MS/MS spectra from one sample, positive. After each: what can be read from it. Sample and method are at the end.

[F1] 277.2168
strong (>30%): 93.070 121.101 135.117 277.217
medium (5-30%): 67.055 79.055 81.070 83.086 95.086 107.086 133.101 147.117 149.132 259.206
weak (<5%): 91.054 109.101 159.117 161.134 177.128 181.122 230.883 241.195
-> Lipid FA 18:3;O (C18H30O3, [M+H-H2O]+), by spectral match. (fatty acid). Elutes at 315 s.
Peak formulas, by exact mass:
67.055 C5H7+
79.055 C6H7+
81.070 C6H9+
83.086 C6H11+
91.054 C7H7+
93.070 C7H9+
95.086 C7H11+
107.086 C8H11+
109.101 C8H13+
121.101 C9H13+
133.101 C10H13+
135.117 C10H15+
147.117 C11H15+
149.132 C11H17+
159.117 C12H15+
177.128 C12H17O+
241.195 C18H25+ loss of 2 H2O
259.206 C18H27O+ loss of H2O
277.217 precursor

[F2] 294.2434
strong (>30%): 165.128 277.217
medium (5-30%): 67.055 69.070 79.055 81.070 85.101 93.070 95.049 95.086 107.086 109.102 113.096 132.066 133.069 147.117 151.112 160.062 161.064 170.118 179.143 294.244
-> Composition C18H32NO2+; not identified further. Elutes at 224 s.
Peak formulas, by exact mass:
67.055 C5H7+
69.070 C5H9+
79.055 C6H7+
81.070 C6H9+
85.101 C6H13+
93.070 C7H9+
95.049 C6H7O+
95.086 C7H11+
107.086 C8H11+
109.102 C8H13+
113.096 C7H13O+
147.117 C11H15+
151.112 C10H15O+
165.128 C11H17O+
170.118 C9H16NO2+
179.143 C12H19O+
277.217 C18H29O2+ loss of NH3
294.244 precursor

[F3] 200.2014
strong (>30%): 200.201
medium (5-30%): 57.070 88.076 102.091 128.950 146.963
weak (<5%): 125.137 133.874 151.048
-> Ion C12H26NO+, likely [M+H]+ of C12H25NO; structure open. Elutes at 294 s.
Peak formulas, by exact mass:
57.070 C4H9+
88.076 C4H10NO+
102.091 C5H12NO+ loss of C7H14
200.201 precursor
Structure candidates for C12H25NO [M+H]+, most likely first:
Dodecanamide, CCCCCCCCCCCC(N)=O (0.46)
N-octylbutanamide, CCCCCCCCNC(=O)CCC (0.04)
N-decylacetamide, CCCCCCCCCCNC(C)=O (0.03)
not listed (0.47)

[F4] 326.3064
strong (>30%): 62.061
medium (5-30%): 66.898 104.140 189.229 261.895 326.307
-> N-acylethanolamine; NAE 18:1; C20H39NO2; [M+H]+. Elutes at 372 s.
Peak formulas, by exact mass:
62.061 C2H8NO+
326.307 precursor

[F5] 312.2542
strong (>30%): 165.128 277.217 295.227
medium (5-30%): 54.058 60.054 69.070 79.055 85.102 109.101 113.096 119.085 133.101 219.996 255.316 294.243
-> Composition C18H34NO3+; not identified further. Elutes at 224 s.
Peak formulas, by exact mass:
69.070 C5H9+
79.055 C6H7+
85.102 C6H13+
109.101 C8H13+
113.096 C7H13O+
119.085 C9H11+
133.101 C10H13+
165.128 C11H17O+
277.217 C18H29O2+ loss of H2O + NH3
294.243 C18H32NO2+ loss of H2O
295.227 C18H31O3+ loss of NH3

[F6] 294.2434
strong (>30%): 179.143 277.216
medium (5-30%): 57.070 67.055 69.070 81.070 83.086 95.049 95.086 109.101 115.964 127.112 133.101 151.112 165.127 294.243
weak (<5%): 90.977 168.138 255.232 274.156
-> Composition C18H32NO2+; not identified further. Elutes at 359 s.
Peak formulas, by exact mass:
57.070 C4H9+
67.055 C5H7+
69.070 C5H9+
81.070 C6H9+
83.086 C6H11+
95.049 C6H7O+
95.086 C7H11+
109.101 C8H13+
127.112 C8H15O+
133.101 C10H13+
151.112 C10H15O+
165.127 C11H17O+
168.138 C10H18NO+
179.143 C12H19O+
255.232 C16H31O2+ loss of C2HN
277.216 C18H29O2+ loss of NH3
294.243 precursor

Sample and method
Species: Homo sapiens
Acquired on: Q Exactive
Study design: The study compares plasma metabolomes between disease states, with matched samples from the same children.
Material: blood plasma
Method: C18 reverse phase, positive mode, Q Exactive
Extract: methanol-water 4:1
Clinical group: Kawasaki disease, acute illness
Study: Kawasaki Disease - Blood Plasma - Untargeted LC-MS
